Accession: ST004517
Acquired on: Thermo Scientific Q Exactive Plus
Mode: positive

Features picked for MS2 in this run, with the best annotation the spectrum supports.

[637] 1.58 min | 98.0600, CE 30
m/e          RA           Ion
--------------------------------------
55.0549      83           C4H7+ (loss of HNCO)
57.9354      84
68.0499      105          C4H6N+ (loss of CH2O)
69.0340      623          C4H5O+ (loss of CH3N)
70.0656      999          C4H8N+ (loss of CO)
71.0498      62           C4H7O+ (loss of HCN)
71.0686      51
72.9376      183
79.0546      125
81.0700      482
87.0041      365
90.9476      111
96.0094      74
98.0600      445          C5H8NO+ precursor
ID: Composition C5H8NO+; not identified further. Estimated probability 0.94.

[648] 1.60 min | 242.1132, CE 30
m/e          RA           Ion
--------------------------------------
70.0657      24           C4H8N+
84.0448      45           C4H6NO+
84.0811      22           C5H10N+
86.0968      32           C5H12N+
166.0976     118          C8H12N3O+ (loss of C2H4O3)
196.1078     123          C9H14N3O2+ (loss of CH2O2)
197.1289     38
212.1030     480          C9H14N3O3+ (loss of CH2O)
213.1055     16
242.1140     999          C10H16N3O4+ precursor
ID: Ion C10H16N3O4+, likely [M+H]+ of C10H15N3O4; structure open. Estimated probability 0.73.

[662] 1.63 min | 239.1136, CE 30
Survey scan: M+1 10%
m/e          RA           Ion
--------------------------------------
57.0705      39           C4H9+
86.0969      27           C5H12N+
89.0599      284          C4H9O2+
92.0163      20
95.0858      19           C7H11+
110.0272     100
112.0761     24           C6H10NO+
133.0858     88
136.0757     83           C8H10NO+
137.0930     18
140.0341     36           C6H6NO3+ (loss of C4H9N3)
179.0564     240          C7H7N4O2+ (loss of C3H8O)
193.0731     23
195.1224     31
197.7683     18
222.0816     27
224.0907     353          C9H12N4O3+•
239.1143     999          C10H15N4O3+ precursor
ID: Tentative composition C10H15N4O3+. This ion alone may not settle the call. Estimated probability 0.87.

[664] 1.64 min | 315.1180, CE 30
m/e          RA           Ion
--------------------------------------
84.0809      74           C5H10N+
86.0971      80           C5H12N+
123.0552     709          C6H7N2O+
124.0399     128          C6H6NO2+
193.0960     88
195.8417     62
205.0594     68
219.0779     103
253.0811     121          C11H13N2O5+ (loss of C2H6O2)
255.0976     999          C11H15N2O5+ (loss of C2H4O2)
256.0803     109          C11H14NO6+ (loss of C2H5NO)
265.0821     386          C12H13N2O5+ (loss of CH6O2)
291.9931     107
297.1086     465          C13H17N2O6+ (loss of H2O)
298.0910     73           C13H16NO7+ (loss of NH3)
302.8677     75
315.1204     893          C13H19N2O7+ precursor
ID: Tentative composition C13H19N2O7+. Estimated probability 0.59.

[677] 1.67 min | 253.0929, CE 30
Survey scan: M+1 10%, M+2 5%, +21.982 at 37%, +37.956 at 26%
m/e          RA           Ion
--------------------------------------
65.9131      24
79.9077      21
80.0177      22
89.0596      26
98.9842      210
103.0389     70           C4H7O3+
117.0548     38
118.0646     30
120.9261     22
136.0756     153          C8H10NO+
137.0457     999          C5H5N4O+
162.0210     26
185.0888     25
193.0972     26
195.1124     74
208.0606     64
246.7605     26
ID: Ion C10H13N4O4+, likely [M+H]+ of C10H12N4O4; structure open. Estimated probability 0.98.
Ranked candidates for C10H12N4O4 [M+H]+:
- Deoxyinosine, O=c1[nH]cnc2c1ncn2C1CC(O)C(CO)O1, p=0.30
- something else, p=0.70
